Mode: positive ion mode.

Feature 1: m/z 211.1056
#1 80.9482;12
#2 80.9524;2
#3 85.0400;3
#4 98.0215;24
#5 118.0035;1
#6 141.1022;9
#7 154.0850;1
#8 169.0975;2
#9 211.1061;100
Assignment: Ion C8H16N2NaO3+, likely [M+Na]+ of C8H16N2O3; structure open. Likely class: Carboxylic acids and derivatives. Observed at 47 s.
Ranked candidates for C8H16N2O3 [M+Na]+: Gly-Leu, CC(C)CC(NC(=O)CN)C(=O)O: 6%; isoleucylglycine, CCC(C)C(N)C(=O)NCC(=O)O: 4%; not listed: 90%

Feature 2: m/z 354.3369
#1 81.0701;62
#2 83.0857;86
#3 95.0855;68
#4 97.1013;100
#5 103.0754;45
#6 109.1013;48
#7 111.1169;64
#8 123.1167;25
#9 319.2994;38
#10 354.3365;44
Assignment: Ion formula C22H44NO2+; adduct and structure open. Observed at 340 s.

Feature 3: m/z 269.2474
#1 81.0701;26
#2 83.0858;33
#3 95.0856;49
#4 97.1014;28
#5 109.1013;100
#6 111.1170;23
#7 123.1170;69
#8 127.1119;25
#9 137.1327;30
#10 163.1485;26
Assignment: Ion C17H33O2+, likely [M+H]+ of C17H32O2; structure open. Observed at 319 s.
Ranked candidates for C17H32O2 [M+H]+: CC(O)CC1C(C)(O)CCC2C(C)(C)CCCC21C: 16%; not listed: 84%

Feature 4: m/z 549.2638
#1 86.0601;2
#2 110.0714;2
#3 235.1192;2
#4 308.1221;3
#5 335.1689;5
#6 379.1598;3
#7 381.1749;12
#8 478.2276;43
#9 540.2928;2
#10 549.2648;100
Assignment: Ion C23H38N6NaO8+, likely [M+Na]+ of C23H38N6O8; structure open. This ion alone may not settle the call. Observed at 102 s.

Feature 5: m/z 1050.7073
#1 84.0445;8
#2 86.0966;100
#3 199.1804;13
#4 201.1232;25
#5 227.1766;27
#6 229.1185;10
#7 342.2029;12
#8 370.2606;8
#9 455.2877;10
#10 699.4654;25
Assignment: Ion C54H96N7O13+, likely [M+H]+ of C54H95N7O13; structure open. Likely class: Peptidomimetics. Observed at 348 s.
Ranked candidates for C54H95N7O13 [M+H]+: CC(C)CCCCCCCCCC1CC(=O)NC(CCC(=O)O)C(=O)NC(CC(C)C)C(=O)NC(CC(C)C)C(=O)NC(CC(C)C)C(=O)NC(CC(=O)O)C(=O)NC(CC(C)C)C(=O)NC(CC(C)C)C(=O)O1 (in silico): 19%; [Ile4,7]Surfactin, CCCCCCCCCCCCC1CC(=O)NC(CCC(=O)O)C(=O)NC(CC(C)C)C(=O)NC(CC(C)C)C(=O)NC(C(C)CC)C(=O)NC(CC(=O)O)C(=O)NC(CC(C)C)C(=O)NC(C(C)CC)C(=O)O1: 3%; not listed: 78%

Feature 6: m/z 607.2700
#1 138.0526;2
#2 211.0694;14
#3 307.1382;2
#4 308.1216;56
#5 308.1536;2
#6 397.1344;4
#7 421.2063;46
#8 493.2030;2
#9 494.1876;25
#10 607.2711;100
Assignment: Ion C25H40N6NaO10+, likely [M+Na]+ of C25H40N6O10; structure open. Observed at 112 s.

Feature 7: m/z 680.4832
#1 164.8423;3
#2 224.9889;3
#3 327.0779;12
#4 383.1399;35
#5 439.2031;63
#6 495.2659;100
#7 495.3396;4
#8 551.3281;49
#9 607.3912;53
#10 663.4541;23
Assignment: [M+NH4]+ of C42H63O4P: Tris(2,4-di-tert-butylphenyl)phosphate, CC(C)(C)c1ccc(OP(=O)(Oc2ccc(C(C)(C)C)cc2C(C)(C)C)Oc2ccc(C(C)(C)C)cc2C(C)(C)C)c(C(C)(C)C)c1, or an isomer much like it. Likely class: Organic phosphoric acids and derivatives. Observed at 336 s.
Ranked candidates for C42H63O4P [M+NH4]+: Tris(2,4-di-tert-butylphenyl)phosphate, CC(C)(C)c1ccc(OP(=O)(Oc2ccc(C(C)(C)C)cc2C(C)(C)C)Oc2ccc(C(C)(C)C)cc2C(C)(C)C)c(C(C)(C)C)c1: 42%; not listed: 58%

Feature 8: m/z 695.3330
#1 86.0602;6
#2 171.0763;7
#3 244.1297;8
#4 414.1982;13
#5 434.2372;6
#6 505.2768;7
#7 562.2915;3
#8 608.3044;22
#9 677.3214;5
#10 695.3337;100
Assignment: Formula C39H45F3N2O6 ([M+H]+), rings plus double bonds: 17. No structure assigned. Observed at 116 s.

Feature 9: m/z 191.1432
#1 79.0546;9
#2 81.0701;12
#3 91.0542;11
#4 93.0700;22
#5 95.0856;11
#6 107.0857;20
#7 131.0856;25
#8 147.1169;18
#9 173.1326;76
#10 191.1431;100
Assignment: Ion formula C13H19O+; adduct and structure open. Observed at 346 s.

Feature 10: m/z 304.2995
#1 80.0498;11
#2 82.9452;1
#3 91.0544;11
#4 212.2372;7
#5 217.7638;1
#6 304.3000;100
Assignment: Ion formula C21H38N+; adduct and structure open. Likely class: Benzene and substituted derivatives. Observed at 460 s.

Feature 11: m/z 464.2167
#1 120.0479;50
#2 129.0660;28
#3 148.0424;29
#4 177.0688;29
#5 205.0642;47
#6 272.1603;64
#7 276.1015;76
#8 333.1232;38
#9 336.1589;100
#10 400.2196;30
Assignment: Ion C18H34N5O7S+, likely [M+H]+ of C18H33N5O7S; structure open. Observed at 75 s.

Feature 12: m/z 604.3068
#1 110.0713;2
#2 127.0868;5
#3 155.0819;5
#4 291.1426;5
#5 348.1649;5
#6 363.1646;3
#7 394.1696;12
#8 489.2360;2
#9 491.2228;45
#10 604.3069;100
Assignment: Ion C26H43N7NaO8+, likely [M+Na]+ of C26H43N7O8; structure open. Likely class: Polypeptides. Observed at 121 s.

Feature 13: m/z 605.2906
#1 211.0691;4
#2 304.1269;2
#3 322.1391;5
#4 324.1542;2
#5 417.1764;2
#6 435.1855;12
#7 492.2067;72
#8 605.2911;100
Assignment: Ion C26H42N6NaO9+, likely [M+Na]+ of C26H42N6O9; structure open. Likely class: Polypeptides. Observed at 162 s.

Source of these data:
Organism: Pseudomonas sp. 1606 and Bacillus
Mass spectrometer: Q Exactive
Study design: Interaction between Pseudomonas sp. 1606 and Bacillus velezensis FZB42 grown on solid KB medium. Monocultures, co-cultures with FZB42 and mutants, and interaction areas were sampled at 24 h and 48 h.
Preparation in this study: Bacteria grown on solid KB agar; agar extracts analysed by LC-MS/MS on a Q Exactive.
Time: 24 h
Project: Pseud Bac interaction
Repository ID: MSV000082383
